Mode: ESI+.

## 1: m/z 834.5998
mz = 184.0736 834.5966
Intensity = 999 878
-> phosphatidylcholine; PC 40:6; C48H84NO8P; [M+H]+.

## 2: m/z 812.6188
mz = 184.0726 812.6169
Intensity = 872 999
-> Ion C46H87NO8P+, likely [M+H]+ of C46H86NO8P; structure open. Likely class: Glycerophospholipids.

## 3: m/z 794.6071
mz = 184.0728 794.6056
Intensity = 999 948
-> Ion C46H85NO7P+, likely [M+H]+ of C46H84NO7P; structure open. Likely class: Glycerophospholipids.

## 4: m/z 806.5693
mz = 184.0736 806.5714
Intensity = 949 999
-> Lipid PC 38:6 (C46H80NO8P, [M+H]+); chains and positions are not fixed.

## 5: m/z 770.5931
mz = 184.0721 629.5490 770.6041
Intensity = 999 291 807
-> Unknown.

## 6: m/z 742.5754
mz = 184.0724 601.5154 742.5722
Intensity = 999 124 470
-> Lipid: PC O-34:3 (C42H80NO7P, [M+H]+).

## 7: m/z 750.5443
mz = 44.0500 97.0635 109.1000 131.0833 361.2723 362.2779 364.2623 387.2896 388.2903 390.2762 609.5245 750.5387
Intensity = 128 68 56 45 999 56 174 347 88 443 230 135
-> Ion C43H77NO7P+, likely [M+H]+ of C43H76NO7P; structure open. Likely class: Glycerophospholipids.

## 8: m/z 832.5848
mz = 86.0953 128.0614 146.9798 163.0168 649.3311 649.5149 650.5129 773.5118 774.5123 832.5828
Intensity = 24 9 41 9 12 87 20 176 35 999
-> Unassigned.

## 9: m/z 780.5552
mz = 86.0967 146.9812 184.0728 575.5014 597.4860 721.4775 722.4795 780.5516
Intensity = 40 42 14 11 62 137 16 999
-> Ion C42H80NNaO8P+, likely [M+Na]+ of C42H80NO8P; structure open. Likely class: Glycerophospholipids.

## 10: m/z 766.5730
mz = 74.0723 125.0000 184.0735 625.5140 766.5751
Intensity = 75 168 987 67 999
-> The ion is C44H81NO7P+. Likely class: Glycerophospholipids.

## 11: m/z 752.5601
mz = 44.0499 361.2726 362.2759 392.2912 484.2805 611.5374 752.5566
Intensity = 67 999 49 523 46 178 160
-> Lipid PE O-38:5 (C43H78NO7P, [M+H]+); chains and positions are not fixed.

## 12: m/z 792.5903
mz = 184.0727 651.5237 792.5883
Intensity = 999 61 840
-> Level 3: PC O-38:6 | C46H82NO7P | [M+H]+.

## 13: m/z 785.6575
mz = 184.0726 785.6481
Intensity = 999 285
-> Lipid SM 40:2;O2 (C45H89N2O6P, [M+H]+); chains and positions are not fixed.

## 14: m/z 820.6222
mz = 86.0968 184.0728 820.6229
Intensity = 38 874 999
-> ether phosphatidylcholine; PC O-40:6; C48H86NO7P; [M+H]+. Sum composition; the individual chains are not resolved.

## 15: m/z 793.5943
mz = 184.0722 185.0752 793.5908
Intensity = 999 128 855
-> Unknown.

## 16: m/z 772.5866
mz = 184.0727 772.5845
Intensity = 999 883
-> Ion C43H83NO8P+, likely [M+H]+ of C43H82NO8P; structure open. Likely class: Glycerophospholipids.

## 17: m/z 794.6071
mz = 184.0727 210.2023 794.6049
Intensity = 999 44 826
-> [M+H]+ of PC O-38:5, C46H84NO7P (rule-based lipid annotation).

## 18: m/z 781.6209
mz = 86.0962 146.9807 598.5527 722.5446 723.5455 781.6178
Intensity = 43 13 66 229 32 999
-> Lipid SM 38:1;O2 (C43H87N2O6P, [M+Na]+); chains and positions are not fixed.

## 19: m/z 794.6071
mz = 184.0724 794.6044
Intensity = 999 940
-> Level 3: PC O-38:5 | C46H84NO7P | [M+H]+. Sum composition; the individual chains are not resolved.

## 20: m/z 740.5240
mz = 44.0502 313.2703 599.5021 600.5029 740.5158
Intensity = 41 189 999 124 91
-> phosphatidylethanolamine; PE 36:4; C41H74NO8P; [M+H]+.

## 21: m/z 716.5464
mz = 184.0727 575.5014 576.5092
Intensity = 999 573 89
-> Unknown.

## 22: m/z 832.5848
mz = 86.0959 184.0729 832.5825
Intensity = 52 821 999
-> phosphatidylcholine; PC 40:7; C48H82NO8P; [M+H]+.

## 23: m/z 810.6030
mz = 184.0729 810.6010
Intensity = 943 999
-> Lipid PC 38:4 (C46H84NO8P, [M+H]+); chains and positions are not fixed.

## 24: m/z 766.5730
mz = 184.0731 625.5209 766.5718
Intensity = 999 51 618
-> The ion is C44H81NO7P+. Likely class: Glycerophospholipids.

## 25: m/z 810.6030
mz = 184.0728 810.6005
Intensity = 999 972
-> Lipid PC 38:4 (C46H84NO8P, [M+H]+); chains and positions are not fixed.

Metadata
Source: Homo sapiens
MS platform: 6545 Q-TOF LC/MS
Study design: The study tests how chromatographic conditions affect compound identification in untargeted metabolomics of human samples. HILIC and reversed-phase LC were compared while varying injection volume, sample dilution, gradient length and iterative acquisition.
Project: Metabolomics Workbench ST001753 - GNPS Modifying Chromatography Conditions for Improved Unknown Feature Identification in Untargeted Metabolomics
Keywords: GNPS
